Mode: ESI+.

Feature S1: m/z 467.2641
85.0649	11.9 C5H9O+
123.0442	10.3 C7H7O2+
143.0858	15.3 C11H11+
145.1014	16.1 C11H13+
155.0857	26.0 C12H11+
157.1013	50.1 C12H13+
159.1169	28.2 C12H15+
183.1172	66.4 C14H15+
185.1328	17.1 C14H17+
199.1485	59.6 C15H19+
203.1070	49.1 C13H15O2+
207.1172	11.5 C16H15+
209.1327	56.6 C16H17+
210.1361	10.1
223.1482	19.8 C17H19+
227.1431	21.5 C16H19O+
229.1225	17.2 C15H17O2+
233.1325	52.2 C18H17+
234.1360	10.7
245.1537	100.0 C16H21O2+
246.1571	18.8
251.1431	67.0 C18H19O+
252.1464	13.9
269.1536	61.2
270.1570	12.9
273.1487	25.9 C17H21O3+ (loss of C8H18O5)
297.1486	10.0
315.1591	19.4
-> Ion C25H39O8+, likely [M+H]+ of C25H38O8; structure open. Retention time: 240 s.

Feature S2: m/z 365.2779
61.9544	2.3
76.0048	2.0
81.0701	3.3 C6H9+
90.9767	13.5
95.0856	3.4 C7H11+
99.0443	2.5 C5H7O2+
107.0857	3.2 C8H11+
109.1014	3.4 C8H13+
113.0599	3.4 C6H9O2+
123.0807	2.5
125.0966	2.2
126.0529	63.0 C4H9NNaO2+
127.9790	2.3
135.8317	2.4
194.1641	2.8
195.9998	2.6
232.0618	2.2
240.2325	28.1 C15H30NO+ (loss of C4H8NNaO2)
241.2362	4.9
262.2143	48.7 C15H29NNaO+ (loss of C4H9NO2)
263.2176	6.1
265.1437	3.5
307.2721	50.5 C17H36N2NaO+ (loss of C2H2O2)
308.2764	13.2
365.2781	100.0 C19H38N2NaO3+ precursor
-> Lauramidopropyl betaine, CCCCCCCCCCCC(=O)NCCC[N+](C)(C)CC(=O)[O-] or a close isomer (C19H38N2O3, [M+Na]+). Likely class: Carboxylic acids and derivatives. Retention time: 257 s.
Chance of each structure for C19H38N2O3 [M+Na]+: Lauramidopropyl betaine, CCCCCCCCCCCC(=O)NCCC[N+](C)(C)CC(=O)[O-], p=90%; not listed, p=10%

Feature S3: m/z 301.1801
55.0548	7.4 C4H7+
69.0702	6.3 C5H9+
81.0701	13.6 C6H9+
83.0857	7.7 C6H11+
89.0233	18.4 C3H5O3+
95.0857	9.2 C7H11+
97.1014	21.4 C7H13+
125.0965	24.9 C8H13O+ (loss of C11H12O2)
129.0547	8.9 C6H9O3+ (loss of C13H16)
143.1070	8.8 C8H15O2+ (loss of C11H10O)
155.0857	7.9 C12H11+ (loss of C7H14O3)
157.1015	9.3 C12H13+ (loss of C7H12O3)
169.1014	14.3 C13H13+ (loss of C6H12O3)
175.0390	6.9 C10H7O3+ (loss of C9H18)
195.1175	13.5 C15H15+ (loss of C4H10O3)
197.1330	53.2 C15H17+ (loss of C4H8O3)
198.1363	10.8
199.1486	20.0 C15H19+ (loss of C4H6O3)
213.1642	70.2 C16H21+ (loss of C3H4O3)
214.1676	13.0
223.1116	7.8 C16H15O+ (loss of C3H10O2)
223.1483	100.0 C17H19+ (loss of C2H6O3)
224.1516	22.6
225.1485	6.4 C13H21O3+ (loss of C6H4)
247.1483	20.8 C19H19+ (loss of 3 H2O)
249.1852	10.6
265.1588	21.7 C19H21O+ (loss of 2 H2O)
283.1694	26.5 C19H23O2+ (loss of H2O)
-> Ion formula C19H25O3+; adduct and structure open. Retention time: 254 s.

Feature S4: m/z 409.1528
95.0491	3.8
99.0441	4.0
109.0651	4.0
109.1013	3.7
111.0806	3.8
121.1013	4.7
123.0806	3.8
125.0966	5.7
142.0653	5.8
165.0104	4.8 C9H6ClO+
165.0911	4.0
170.0603	21.0 C11H8NO+
202.0869	5.8 C12H12NO2+
206.0372	44.5 C11H9ClNO+
208.0345	8.0
208.0610	10.5 C10H10NO4+
213.0786	5.6 C10H14ClN2O+ (loss of C10H12O4)
220.0527	21.4 C12H11ClNO+ (loss of C8H15NO4)
221.0562	3.8
223.1311	3.8
238.0631	100.0 C12H13ClNO2+ (loss of C8H13NO3)
239.0662	12.1
240.0602	15.0
248.0476	8.0 C13H11ClNO2+ (loss of C7H15NO3)
294.0893	43.3 C15H17ClNO3+ (loss of C5H9NO2)
295.0926	6.3
296.0863	5.4
377.1266	8.9 C19H22ClN2O4+ (loss of CH4O)
-> Level 3: C20H25ClN2O5 | [M+H]+ | amlodipine or isomer | CCOC(=O)C1=C(COCCN)NC(C)=C(C(=O)OC)C1c1ccccc1Cl Alternative with the same formula: CCOC(=O)C1=C(COCCN)N=C(C)C(C(=O)OC)C1c1ccccc1Cl. Retention time: 228 s.

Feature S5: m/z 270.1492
69.0339	7.5 C4H5O+
81.0702	6.2 C6H9+ (loss of C11H11NO2)
83.0858	6.2 C6H11+ (loss of C11H9NO2)
91.8913	10.6
105.0700	100.0 C8H9+ (loss of C9H11NO2)
106.0734	5.4
107.0856	8.3 C8H11+ (loss of C9H9NO2)
109.1014	6.2 C8H13+ (loss of C9H7NO2)
119.0857	5.6 C9H11+ (loss of C8H9NO2)
121.0651	21.9 C8H9O+ (loss of C9H11NO)
122.0967	80.6 C8H12N+ (loss of C9H8O2)
123.1000	7.4
123.1170	6.2 C9H15+ (loss of C8H5NO2)
133.1014	5.7 C10H13+ (loss of C7H7NO2)
137.0966	6.3 C9H13O+ (loss of C8H7NO)
143.0859	13.5 C11H11+ (loss of C6H9NO2)
149.0599	7.5 C9H9O2+ (loss of C8H11N)
157.1015	7.6 C12H13+ (loss of C5H7NO2)
163.0756	6.6 C10H11O2+ (loss of C7H9N)
169.1013	8.9 C13H13+ (loss of C4H7NO2)
185.0966	10.3 C13H13O+ (loss of C4H7NO)
185.1328	7.2 C14H17+ (loss of C3H3NO2)
187.1120	15.7 C13H15O+ (loss of C4H5NO)
209.1328	8.5 C16H17+ (loss of CH3NO2)
211.1485	8.1 C16H19+ (loss of CHNO2)
235.1487	6.7
253.1587	11.4
270.1491	17.9 C17H20NO2+ precursor
-> Ion C17H20NO2+, likely [M+H]+ of C17H19NO2; structure open. Retention time: 232 s.
Chance of each structure for C17H19NO2 [M+H]+: 3-(4-hydroxyphenyl)-N-(2-phenylethyl)propanamide, O=C(CCc1ccc(O)cc1)NCCc1ccccc1, p=11%; 3-(2-hydroxyphenyl)-N-(2-phenylethyl)propanamide, O=C(CCc1ccccc1O)NCCc1ccccc1 (in silico), p=5%; not listed, p=84%

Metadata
Species: Homo sapiens
Mass spectrometer: Q Exactive
Study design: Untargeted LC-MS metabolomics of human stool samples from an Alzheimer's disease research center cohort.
Material: stool
Study: U19 Stanford ADRC Samples
Keywords: metabolomics, stool samples
Accession: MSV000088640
